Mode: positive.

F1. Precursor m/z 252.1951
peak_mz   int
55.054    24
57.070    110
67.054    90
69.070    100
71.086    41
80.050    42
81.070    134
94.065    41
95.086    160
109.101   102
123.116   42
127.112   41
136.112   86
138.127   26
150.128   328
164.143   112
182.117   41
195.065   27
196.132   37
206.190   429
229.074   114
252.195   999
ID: The ion is C15H26NO2+. Retention 6.5 min.
Annotated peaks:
- 55.054: C4H7+ (loss of C11H19NO2)
- 57.070: C4H9+ (loss of C11H17NO2)
- 67.054: C5H7+ (loss of C10H19NO2)
- 69.070: C5H9+ (loss of C10H17NO2)
- 71.086: C5H11+ (loss of C10H15NO2)
- 80.050: C5H6N+ (loss of C10H20O2)
- 81.070: C6H9+ (loss of C9H17NO2)
- 94.065: C6H8N+ (loss of C9H18O2)
- 95.086: C7H11+ (loss of C8H15NO2)
- 109.101: C8H13+ (loss of C7H13NO2)
- 123.116: C9H15+ (loss of C6H11NO2)
- 127.112: C8H15O+ (loss of C7H11NO)
- 136.112: C9H14N+ (loss of C6H12O2)
- 138.127: C9H16N+ (loss of C6H10O2)
- 150.128: C10H16N+ (loss of C5H10O2)
- 164.143: C11H18N+ (loss of C4H8O2)
- 182.117: C10H16NO2+ (loss of C5H10)
- 196.132: C11H18NO2+ (loss of C4H8)
- 206.190: C14H24N+ (loss of CH2O2)
- 252.195: C15H26NO2+ (precursor)

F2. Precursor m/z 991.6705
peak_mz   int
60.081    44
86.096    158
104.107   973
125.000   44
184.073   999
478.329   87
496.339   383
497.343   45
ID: The ion is C48H101N2O14P2+. Class: Glycerophospholipids. Retention 6.3 min.
Annotated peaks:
- 60.081: C3H10N+
- 86.096: C5H12N+
- 104.107: C5H14NO+
- 125.000: C2H6O4P+
- 184.073: C5H15NO4P+
- 496.339: C24H51NO7P+

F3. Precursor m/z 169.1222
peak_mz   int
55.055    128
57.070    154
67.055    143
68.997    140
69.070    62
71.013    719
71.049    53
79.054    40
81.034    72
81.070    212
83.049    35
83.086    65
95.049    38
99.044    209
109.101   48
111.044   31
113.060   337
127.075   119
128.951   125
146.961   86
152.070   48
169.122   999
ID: The ion is C10H17O2+. Retention 6.8 min.
Annotated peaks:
- 55.055: C4H7+ (loss of C6H10O2)
- 57.070: C4H9+ (loss of C6H8O2)
- 67.055: C5H7+ (loss of C5H10O2)
- 68.997: C3HO2+ (loss of C7H16)
- 69.070: C5H9+ (loss of C5H8O2)
- 71.013: C3H3O2+ (loss of C7H14)
- 71.049: C4H7O+ (loss of C6H10O)
- 79.054: C6H7+ (loss of C4H10O2)
- 81.034: C5H5O+ (loss of C5H12O)
- 81.070: C6H9+ (loss of C4H8O2)
- 83.049: C5H7O+ (loss of C5H10O)
- 83.086: C6H11+ (loss of C4H6O2)
- 95.049: C6H7O+ (loss of C4H10O)
- 99.044: C5H7O2+ (loss of C5H10)
- 109.101: C8H13+ (loss of C2H4O2)
- 111.044: C6H7O2+ (loss of C4H10)
- 113.060: C6H9O2+ (loss of C4H8)
- 127.075: C7H11O2+ (loss of C3H6)
- 169.122: C10H17O2+ (precursor)

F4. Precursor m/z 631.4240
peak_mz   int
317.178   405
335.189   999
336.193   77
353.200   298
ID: Not annotated. Retention 6.3 min.

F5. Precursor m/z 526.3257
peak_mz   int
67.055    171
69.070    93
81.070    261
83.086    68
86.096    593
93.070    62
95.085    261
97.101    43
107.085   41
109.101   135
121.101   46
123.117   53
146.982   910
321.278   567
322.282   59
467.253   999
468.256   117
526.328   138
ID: C26H50NNaO6P+; most likely C26H50NO6P as [M+Na]+. No structure assigned. Retention 6.3 min.
Annotated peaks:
- 67.055: C5H7+
- 69.070: C5H9+
- 81.070: C6H9+
- 83.086: C6H11+
- 86.096: C5H12N+
- 93.070: C7H9+
- 95.085: C7H11+
- 97.101: C7H13+
- 107.085: C8H11+
- 109.101: C8H13+
- 121.101: C9H13+
- 123.117: C9H15+
- 146.982: C2H5NaO4P+
- 321.278: C21H37O2+
- 467.253: C23H41NaO6P+ (loss of C3H9N)
- 526.328: C26H50NNaO6P+ (precursor)
Structure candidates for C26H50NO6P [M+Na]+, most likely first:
- 0.13 CCCCCC=CCC=CCCCCCCCC(=O)OCCCOP(=O)([O-])OCC[N+](C)(C)C (in silico)
- 0.11 CCCCCC=CCC=CCCCCCCCC1OCC(COP(=O)([O-])OCC[N+](C)(C)C)O1
- 0.76 none of these

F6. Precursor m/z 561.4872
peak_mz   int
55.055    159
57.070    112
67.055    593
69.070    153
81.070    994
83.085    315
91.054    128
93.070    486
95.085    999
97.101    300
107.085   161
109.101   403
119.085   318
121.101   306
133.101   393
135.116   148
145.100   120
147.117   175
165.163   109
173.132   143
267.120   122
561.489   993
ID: The ion is C36H65O4+. Retention 6.6 min.
Annotated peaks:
- 55.055: C4H7+
- 57.070: C4H9+
- 67.055: C5H7+
- 69.070: C5H9+
- 81.070: C6H9+
- 83.085: C6H11+
- 91.054: C7H7+
- 93.070: C7H9+
- 95.085: C7H11+
- 97.101: C7H13+
- 107.085: C8H11+
- 109.101: C8H13+
- 119.085: C9H11+
- 121.101: C9H13+
- 133.101: C10H13+
- 135.116: C10H15+
- 145.100: C11H13+
- 147.117: C11H15+
- 165.163: C12H21+
- 173.132: C13H17+
- 561.489: C36H65O4+ (precursor)
Structure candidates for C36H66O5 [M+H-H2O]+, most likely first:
- 0.04 CCCCCCC(O)CC=CCCCCCCCC(=O)OC(=O)CCCCCCCC=CCC(O)CCCCCC
- 0.04 CCCCCC=CCC(CCCCCCCCC(=O)O)OC(CC=CCCCCC)CCCCCCCCC(=O)O
- 0.04 CCCCCCC(CC=CCCCCCCCC(=O)O)OC(CC=CCCCCCCCC(=O)O)CCCCCC
- 0.03 CCCCCCC(O)CC=CCCCCCCCC(=O)OC(CC=CCCCCCCCC(=O)O)CCCCCC
- 0.85 none of these

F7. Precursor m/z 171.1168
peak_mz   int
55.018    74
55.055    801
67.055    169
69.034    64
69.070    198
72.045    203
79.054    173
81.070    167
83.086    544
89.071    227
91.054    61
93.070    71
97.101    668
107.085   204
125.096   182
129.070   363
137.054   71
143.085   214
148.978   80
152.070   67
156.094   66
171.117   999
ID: Tentative composition C13H15+. Retention 6.6 min.
Annotated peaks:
- 55.055: C4H7+ (loss of C9H8)
- 67.055: C5H7+ (loss of C8H8)
- 69.070: C5H9+ (loss of C8H6)
- 79.054: C6H7+ (loss of C7H8)
- 81.070: C6H9+ (loss of C7H6)
- 83.086: C6H11+ (loss of C7H4)
- 91.054: C7H7+ (loss of C6H8)
- 93.070: C7H9+ (loss of C6H6)
- 107.085: C8H11+ (loss of C5H4)
- 129.070: C10H9+ (loss of C3H6)
- 143.085: C11H11+ (loss of C2H4)
- 171.117: C13H15+ (precursor)

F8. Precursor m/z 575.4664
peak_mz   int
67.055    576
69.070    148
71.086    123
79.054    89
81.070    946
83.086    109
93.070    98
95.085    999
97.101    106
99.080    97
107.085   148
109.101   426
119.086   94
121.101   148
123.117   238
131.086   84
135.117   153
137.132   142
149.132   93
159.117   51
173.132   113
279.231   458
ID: The ion is C36H63O5+. Another ion of the same compound would help confirm this. Retention 6.9 min.
Annotated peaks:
- 67.055: C5H7+
- 69.070: C5H9+
- 71.086: C5H11+
- 79.054: C6H7+
- 81.070: C6H9+
- 83.086: C6H11+
- 93.070: C7H9+
- 95.085: C7H11+
- 97.101: C7H13+
- 99.080: C6H11O+
- 107.085: C8H11+
- 109.101: C8H13+
- 119.086: C9H11+
- 121.101: C9H13+
- 123.117: C9H15+
- 131.086: C10H11+
- 135.117: C10H15+
- 137.132: C10H17+
- 149.132: C11H17+
- 159.117: C12H15+
- 173.132: C13H17+
- 279.231: C18H31O2+

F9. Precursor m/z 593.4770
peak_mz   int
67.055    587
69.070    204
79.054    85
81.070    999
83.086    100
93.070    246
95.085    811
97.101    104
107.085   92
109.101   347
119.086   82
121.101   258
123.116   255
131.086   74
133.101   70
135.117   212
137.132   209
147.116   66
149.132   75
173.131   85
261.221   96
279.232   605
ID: The ion is C36H65O6+. Retention 6.9 min.
Annotated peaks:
- 67.055: C5H7+
- 69.070: C5H9+
- 79.054: C6H7+
- 81.070: C6H9+
- 83.086: C6H11+
- 93.070: C7H9+
- 95.085: C7H11+
- 97.101: C7H13+
- 107.085: C8H11+
- 109.101: C8H13+
- 119.086: C9H11+
- 121.101: C9H13+
- 123.116: C9H15+
- 131.086: C10H11+
- 133.101: C10H13+
- 135.117: C10H15+
- 137.132: C10H17+
- 147.116: C11H15+
- 149.132: C11H17+
- 173.131: C13H17+
- 261.221: C18H29O+
- 279.232: C18H31O2+

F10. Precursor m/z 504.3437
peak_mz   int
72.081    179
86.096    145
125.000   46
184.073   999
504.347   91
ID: The ion is C26H51NO6P+. Class: Glycerophospholipids. Retention 6.3 min.
Annotated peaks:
- 72.081: C4H10N+
- 86.096: C5H12N+
- 125.000: C2H6O4P+
- 184.073: C5H15NO4P+
- 504.347: C26H51NO6P+ (precursor)
Structure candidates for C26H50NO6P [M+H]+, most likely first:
- 0.07 CCCCCC=CCC=CCCCCCCCC1OCC(COP(=O)([O-])OCC[N+](C)(C)C)O1
- 0.93 none of these

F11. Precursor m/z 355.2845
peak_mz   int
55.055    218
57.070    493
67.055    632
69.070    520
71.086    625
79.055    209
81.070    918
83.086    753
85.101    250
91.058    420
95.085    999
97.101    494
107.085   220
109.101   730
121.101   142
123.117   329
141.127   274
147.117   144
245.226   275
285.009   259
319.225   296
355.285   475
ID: The ion is C21H39O4+. Retention 6.7 min.
Annotated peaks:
- 55.055: C4H7+
- 57.070: C4H9+
- 67.055: C5H7+
- 69.070: C5H9+
- 71.086: C5H11+
- 79.055: C6H7+
- 81.070: C6H9+
- 83.086: C6H11+
- 85.101: C6H13+
- 95.085: C7H11+
- 97.101: C7H13+
- 107.085: C8H11+
- 109.101: C8H13+
- 121.101: C9H13+
- 123.117: C9H15+
- 141.127: C9H17O+
- 147.117: C11H15+
- 245.226: C18H29+ (loss of C3H10O4)
- 355.285: C21H39O4+ (precursor)

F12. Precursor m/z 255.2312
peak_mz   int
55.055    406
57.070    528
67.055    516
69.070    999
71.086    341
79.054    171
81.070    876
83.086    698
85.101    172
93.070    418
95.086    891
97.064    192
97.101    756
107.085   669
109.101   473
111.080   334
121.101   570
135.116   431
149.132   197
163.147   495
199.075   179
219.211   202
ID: The ion is C16H31O2+. Class: Fatty Acyls. Retention 6.4 min.
Annotated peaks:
- 55.055: C4H7+
- 57.070: C4H9+ (loss of C12H22O2)
- 67.055: C5H7+ (loss of C11H24O2)
- 69.070: C5H9+ (loss of C11H22O2)
- 71.086: C5H11+ (loss of C11H20O2)
- 79.054: C6H7+ (loss of C10H24O2)
- 81.070: C6H9+ (loss of C10H22O2)
- 83.086: C6H11+ (loss of C10H20O2)
- 85.101: C6H13+ (loss of C10H18O2)
- 93.070: C7H9+ (loss of C9H22O2)
- 95.086: C7H11+ (loss of C9H20O2)
- 97.064: C6H9O+ (loss of C10H22O)
- 97.101: C7H13+ (loss of C9H18O2)
- 107.085: C8H11+ (loss of C8H20O2)
- 109.101: C8H13+ (loss of C8H18O2)
- 111.080: C7H11O+ (loss of C9H20O)
- 121.101: C9H13+ (loss of C7H18O2)
- 135.116: C10H15+ (loss of C6H16O2)
- 219.211: C16H27+ (loss of 2 H2O)

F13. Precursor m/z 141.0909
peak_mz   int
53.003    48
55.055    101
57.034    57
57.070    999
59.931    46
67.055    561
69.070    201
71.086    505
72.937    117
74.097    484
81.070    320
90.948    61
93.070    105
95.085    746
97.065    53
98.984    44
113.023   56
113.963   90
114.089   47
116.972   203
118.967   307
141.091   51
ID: C8H13O2+; most likely C8H12O2 as [M+H]+. No structure assigned. Retention 6.7 min.
Annotated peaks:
- 53.003: C3HO+ (loss of C5H12O)
- 55.055: C4H7+ (loss of C4H6O2)
- 57.034: C3H5O+ (loss of C5H8O)
- 57.070: C4H9+ (loss of C4H4O2)
- 67.055: C5H7+ (loss of C3H6O2)
- 69.070: C5H9+ (loss of C3H4O2)
- 71.086: C5H11+ (loss of C3H2O2)
- 81.070: C6H9+ (loss of C2H4O2)
- 93.070: C7H9+ (loss of CH4O2)
- 95.085: C7H11+ (loss of CH2O2)
- 97.065: C6H9O+ (loss of C2H4O)
- 141.091: C8H13O2+ (precursor)

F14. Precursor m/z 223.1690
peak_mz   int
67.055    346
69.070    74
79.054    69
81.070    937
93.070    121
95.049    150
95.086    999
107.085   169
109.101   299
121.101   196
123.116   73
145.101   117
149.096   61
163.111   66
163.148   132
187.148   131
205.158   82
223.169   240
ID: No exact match. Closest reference: FA 17:2;O ([M+H-H2O]+ 265.2162), shifted by -42.0470 (-C3H6). Ion formula C14H23O2+. The scaffold is a hypothesis. Retention 6.2 min.
Annotated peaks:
- 67.055: C5H7+ (loss of C9H16O2)
- 69.070: C5H9+ (loss of C9H14O2)
- 79.054: C6H7+ (loss of C8H16O2)
- 81.070: C6H9+ (loss of C8H14O2)
- 93.070: C7H9+ (loss of C7H14O2)
- 95.086: C7H11+ (loss of C7H12O2)
- 107.085: C8H11+ (loss of C6H12O2)
- 109.101: C8H13+ (loss of C6H10O2)
- 121.101: C9H13+ (loss of C5H10O2)
- 123.116: C9H15+ (loss of C5H8O2)
- 145.101: C11H13+ (loss of C3H10O2)
- 149.096: C10H13O+ (loss of C4H10O)
- 163.111: C11H15O+ (loss of C3H8O)
- 163.148: C12H19+ (loss of C2H4O2)
- 187.148: C14H19+ (loss of 2 H2O)
- 223.169: C14H23O2+ (precursor)

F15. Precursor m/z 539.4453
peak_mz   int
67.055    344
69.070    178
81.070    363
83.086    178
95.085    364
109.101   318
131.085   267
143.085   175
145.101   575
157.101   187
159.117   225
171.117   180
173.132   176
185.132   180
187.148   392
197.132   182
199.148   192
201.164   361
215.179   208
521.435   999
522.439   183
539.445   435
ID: Tentative composition C36H59O3+. Retention 6.4 min.
Annotated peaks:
- 67.055: C5H7+
- 69.070: C5H9+
- 81.070: C6H9+
- 83.086: C6H11+
- 95.085: C7H11+
- 109.101: C8H13+
- 131.085: C10H11+
- 143.085: C11H11+
- 145.101: C11H13+
- 157.101: C12H13+
- 159.117: C12H15+
- 171.117: C13H15+
- 173.132: C13H17+
- 185.132: C14H17+
- 187.148: C14H19+
- 197.132: C15H17+
- 199.148: C15H19+
- 201.164: C15H21+
- 215.179: C16H23+
- 521.435: C36H57O2+ (loss of H2O)
- 539.445: C36H59O3+ (precursor)

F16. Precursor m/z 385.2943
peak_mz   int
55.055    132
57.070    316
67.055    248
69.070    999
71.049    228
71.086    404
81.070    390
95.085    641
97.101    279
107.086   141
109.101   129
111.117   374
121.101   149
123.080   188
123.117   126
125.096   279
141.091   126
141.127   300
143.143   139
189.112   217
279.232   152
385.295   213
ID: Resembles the [M+H-H2O]+ spectrum of FA 18:1;O2 (m/z 297.2424); the precursor differs by +C4H8O2. Ion formula C22H41O5+. The formula is firmer than the structure. Retention 6.3 min.
Annotated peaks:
- 55.055: C4H7+
- 57.070: C4H9+
- 67.055: C5H7+
- 69.070: C5H9+
- 71.049: C4H7O+
- 71.086: C5H11+
- 81.070: C6H9+
- 95.085: C7H11+
- 97.101: C7H13+
- 107.086: C8H11+
- 109.101: C8H13+
- 111.117: C8H15+
- 121.101: C9H13+
- 123.117: C9H15+
- 125.096: C8H13O+
- 189.112: C9H17O4+ (loss of C13H24O)
- 279.232: C18H31O2+ (loss of C4H10O3)
- 385.295: C22H41O5+ (precursor)

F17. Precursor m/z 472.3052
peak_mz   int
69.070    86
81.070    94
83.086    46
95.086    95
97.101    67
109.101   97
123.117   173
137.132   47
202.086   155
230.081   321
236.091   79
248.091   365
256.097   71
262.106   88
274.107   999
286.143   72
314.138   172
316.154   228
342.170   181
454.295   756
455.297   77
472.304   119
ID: The ion is C28H42NO5+. Class: Prenol lipids. Retention 6.5 min.
Annotated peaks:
- 69.070: C5H9+
- 81.070: C6H9+
- 83.086: C6H11+
- 95.086: C7H11+
- 97.101: C7H13+
- 109.101: C8H13+
- 123.117: C9H15+
- 137.132: C10H17+
- 202.086: C12H12NO2+
- 230.081: C13H12NO3+
- 236.091: C12H14NO4+
- 248.091: C13H14NO4+
- 256.097: C15H14NO3+
- 262.106: C14H16NO4+
- 274.107: C15H16NO4+ (loss of C13H26O)
- 286.143: C17H20NO3+ (loss of C11H22O2)
- 314.138: C18H20NO4+ (loss of C10H22O)
- 316.154: C18H22NO4+ (loss of C10H20O)
- 342.170: C20H24NO4+ (loss of C8H18O)
- 454.295: C28H40NO4+ (loss of H2O)
- 472.304: C28H42NO5+ (precursor)

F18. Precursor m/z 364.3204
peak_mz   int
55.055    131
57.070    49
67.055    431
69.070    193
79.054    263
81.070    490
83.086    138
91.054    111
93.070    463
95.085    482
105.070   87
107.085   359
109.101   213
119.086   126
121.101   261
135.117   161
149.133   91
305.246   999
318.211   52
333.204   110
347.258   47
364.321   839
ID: C23H42NO2+; most likely C23H42NO2 as [M]+. No structure assigned. Class: Organonitrogen compounds. Retention 6.4 min.
Annotated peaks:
- 55.055: C4H7+
- 57.070: C4H9+
- 67.055: C5H7+
- 69.070: C5H9+
- 79.054: C6H7+
- 81.070: C6H9+
- 83.086: C6H11+
- 91.054: C7H7+
- 93.070: C7H9+
- 95.085: C7H11+
- 105.070: C8H9+
- 107.085: C8H11+
- 109.101: C8H13+
- 119.086: C9H11+
- 121.101: C9H13+
- 135.117: C10H15+
- 149.133: C11H17+
- 305.246: C20H33O2+ (loss of C3H9N)
- 364.321: C23H42NO2+ (precursor)

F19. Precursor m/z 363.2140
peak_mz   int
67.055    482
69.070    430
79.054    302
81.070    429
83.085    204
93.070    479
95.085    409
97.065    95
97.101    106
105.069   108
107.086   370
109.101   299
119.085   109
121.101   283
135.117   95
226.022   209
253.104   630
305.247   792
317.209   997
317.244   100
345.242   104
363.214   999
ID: The ion is C19H32NaO5+. Another ion of the same compound would help confirm this. Retention 6.4 min.
Annotated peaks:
- 67.055: C5H7+
- 69.070: C5H9+
- 79.054: C6H7+
- 81.070: C6H9+
- 83.085: C6H11+
- 93.070: C7H9+
- 95.085: C7H11+
- 97.065: C6H9O+
- 97.101: C7H13+
- 105.069: C8H9+
- 107.086: C8H11+
- 109.101: C8H13+
- 119.085: C9H11+
- 121.101: C9H13+
- 135.117: C10H15+
- 253.104: C11H18NaO5+ (loss of C8H14)
- 317.209: C18H30NaO3+ (loss of CH2O2)
- 363.214: C19H32NaO5+ (precursor)

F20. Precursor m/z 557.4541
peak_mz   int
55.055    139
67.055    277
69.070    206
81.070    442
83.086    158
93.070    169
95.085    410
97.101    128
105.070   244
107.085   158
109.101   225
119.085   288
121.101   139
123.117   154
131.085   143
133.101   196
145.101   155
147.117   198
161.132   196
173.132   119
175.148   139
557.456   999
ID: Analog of DG 36:6; mass difference -56.0262, -C3H4O. So [M+H]+ of C36H60O4. Retention 6.3 min.
Annotated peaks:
- 55.055: C4H7+
- 67.055: C5H7+
- 69.070: C5H9+
- 81.070: C6H9+
- 83.086: C6H11+
- 93.070: C7H9+
- 95.085: C7H11+
- 97.101: C7H13+
- 105.070: C8H9+
- 107.085: C8H11+
- 109.101: C8H13+
- 119.085: C9H11+
- 121.101: C9H13+
- 123.117: C9H15+
- 131.085: C10H11+
- 133.101: C10H13+
- 145.101: C11H13+
- 147.117: C11H15+
- 161.132: C12H17+
- 173.132: C13H17+
- 175.148: C13H19+
- 557.456: C36H61O4+ (precursor)

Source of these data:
Source given for the study: C57BL/6N
Acquired on: Q Exactive
Extract: methanol-water (1:1)
Method: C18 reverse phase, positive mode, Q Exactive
Latitude and longitude as deposited: 42.06 N, 87.67 W
Time: post stress
Material: control food
Project: ONR Primary - Stool
